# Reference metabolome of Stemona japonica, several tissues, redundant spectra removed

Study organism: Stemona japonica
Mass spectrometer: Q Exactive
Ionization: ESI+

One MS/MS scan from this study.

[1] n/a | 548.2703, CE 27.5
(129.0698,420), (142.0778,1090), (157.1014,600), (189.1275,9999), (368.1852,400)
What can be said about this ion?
Peaks explained: 189.1275 C13H17O+, 157.1014 C12H13+, 129.0698 C10H9+. C25H42NO12+ fits the precursor and fragments; [M+NH4]+ of C25H38O12. Structure not assigned.
